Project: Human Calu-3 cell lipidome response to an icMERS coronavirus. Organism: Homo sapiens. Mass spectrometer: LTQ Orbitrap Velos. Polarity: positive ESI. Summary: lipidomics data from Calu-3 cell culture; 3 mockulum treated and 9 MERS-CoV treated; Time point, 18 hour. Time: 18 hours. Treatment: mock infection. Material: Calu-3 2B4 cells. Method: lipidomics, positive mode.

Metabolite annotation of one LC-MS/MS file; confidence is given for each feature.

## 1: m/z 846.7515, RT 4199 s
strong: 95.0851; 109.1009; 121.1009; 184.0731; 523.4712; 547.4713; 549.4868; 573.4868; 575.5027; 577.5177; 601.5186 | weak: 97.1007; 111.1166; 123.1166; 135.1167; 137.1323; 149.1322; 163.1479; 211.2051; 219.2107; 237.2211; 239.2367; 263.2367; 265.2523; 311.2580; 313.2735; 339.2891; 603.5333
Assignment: triacylglycerol; TG 50:3; C53H96O6; [M+NH4]+. Only the total of carbons and double bonds is known.
Fragment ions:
- 95.0851 C7H11+
- 97.1007 C7H13+
- 109.1009 C8H13+
- 111.1166 C8H15+
- 121.1009 C9H13+
- 123.1166 C9H15+
- 135.1167 C10H15+
- 137.1323 C10H17+
- 149.1322 C11H17+
- 163.1479 C12H19+
- 211.2051 C14H27O+
- 219.2107 C16H27+
- 237.2211 C16H29O+
- 239.2367 C16H31O+
- 263.2367 C18H31O+
- 265.2523 C18H33O+
- 311.2580 C19H35O3+
- 313.2735 C19H37O3+
- 339.2891 C21H39O3+
- 523.4712 C33H63O4+
- 547.4713 C35H63O4+
- 549.4868 C35H65O4+
- 573.4868 C37H65O4+
- 575.5027 C37H67O4+
- 577.5177 C37H69O4+
- 601.5186 C39H69O4+
- 603.5333 C39H71O4+

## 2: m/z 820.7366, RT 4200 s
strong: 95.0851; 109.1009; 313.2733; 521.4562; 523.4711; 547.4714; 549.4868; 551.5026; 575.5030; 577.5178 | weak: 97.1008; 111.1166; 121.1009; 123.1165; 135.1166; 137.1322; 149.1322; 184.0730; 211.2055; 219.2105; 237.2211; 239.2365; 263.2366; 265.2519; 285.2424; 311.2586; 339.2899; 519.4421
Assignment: Lipid: TG 48:2 (C51H94O6, [M+NH4]+).
Fragment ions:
- 95.0851 C7H11+
- 97.1008 C7H13+
- 109.1009 C8H13+
- 111.1166 C8H15+
- 121.1009 C9H13+
- 123.1165 C9H15+
- 135.1166 C10H15+
- 137.1322 C10H17+
- 149.1322 C11H17+
- 211.2055 C14H27O+
- 219.2105 C16H27+
- 237.2211 C16H29O+
- 239.2365 C16H31O+
- 263.2366 C18H31O+
- 265.2519 C18H33O+
- 285.2424 C17H33O3+
- 311.2586 C19H35O3+
- 313.2733 C19H37O3+
- 339.2899 C21H39O3+
- 519.4421 C33H59O4+
- 521.4562 C33H61O4+
- 523.4711 C33H63O4+
- 547.4714 C35H63O4+
- 549.4868 C35H65O4+
- 551.5026 C35H67O4+
- 575.5030 C37H67O4+
- 577.5178 C37H69O4+

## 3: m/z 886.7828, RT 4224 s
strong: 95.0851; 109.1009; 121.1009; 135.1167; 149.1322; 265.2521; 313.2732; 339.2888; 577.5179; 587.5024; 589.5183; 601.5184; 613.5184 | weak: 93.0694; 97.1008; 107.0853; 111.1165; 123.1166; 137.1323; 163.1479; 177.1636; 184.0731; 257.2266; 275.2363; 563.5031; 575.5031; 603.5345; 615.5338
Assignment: triacylglycerol; TG 53:4; C56H100O6; [M+NH4]+. Only the total of carbons and double bonds is known.
Fragment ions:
- 93.0694 C7H9+
- 95.0851 C7H11+
- 97.1008 C7H13+
- 107.0853 C8H11+
- 109.1009 C8H13+
- 111.1165 C8H15+
- 121.1009 C9H13+
- 123.1166 C9H15+
- 135.1167 C10H15+
- 137.1323 C10H17+
- 149.1322 C11H17+
- 163.1479 C12H19+
- 177.1636 C13H21+
- 257.2266 C19H29+
- 265.2521 C18H33O+
- 275.2363 C19H31O+
- 313.2732 C19H37O3+
- 339.2888 C21H39O3+
- 563.5031 C36H67O4+
- 575.5031 C37H67O4+
- 577.5179 C37H69O4+
- 587.5024 C38H67O4+
- 589.5183 C38H69O4+
- 601.5184 C39H69O4+
- 603.5345 C39H71O4+
- 613.5184 C40H69O4+
- 615.5338 C40H71O4+

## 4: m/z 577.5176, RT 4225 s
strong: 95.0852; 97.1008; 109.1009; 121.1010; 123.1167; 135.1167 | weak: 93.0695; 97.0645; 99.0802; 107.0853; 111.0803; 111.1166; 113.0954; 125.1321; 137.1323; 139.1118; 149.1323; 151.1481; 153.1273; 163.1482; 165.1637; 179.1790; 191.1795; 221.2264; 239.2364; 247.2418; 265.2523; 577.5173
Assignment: Composition C37H69O4+; not identified further.
Fragment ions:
- 93.0695 C7H9+
- 95.0852 C7H11+
- 97.1008 C7H13+
- 107.0853 C8H11+
- 109.1009 C8H13+
- 111.1166 C8H15+
- 121.1010 C9H13+
- 123.1167 C9H15+
- 135.1167 C10H15+
- 137.1323 C10H17+
- 149.1323 C11H17+
- 151.1481 C11H19+
- 163.1482 C12H19+
- 165.1637 C12H21+
- 239.2364 C16H31O+
- 247.2418 C18H31+
- 265.2523 C18H33O+
- 577.5173 C37H69O4+ precursor

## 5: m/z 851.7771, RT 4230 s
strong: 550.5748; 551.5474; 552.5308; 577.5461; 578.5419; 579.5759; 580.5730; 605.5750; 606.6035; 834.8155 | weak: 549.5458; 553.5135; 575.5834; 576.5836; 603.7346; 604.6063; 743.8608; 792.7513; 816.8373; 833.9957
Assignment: No annotation.
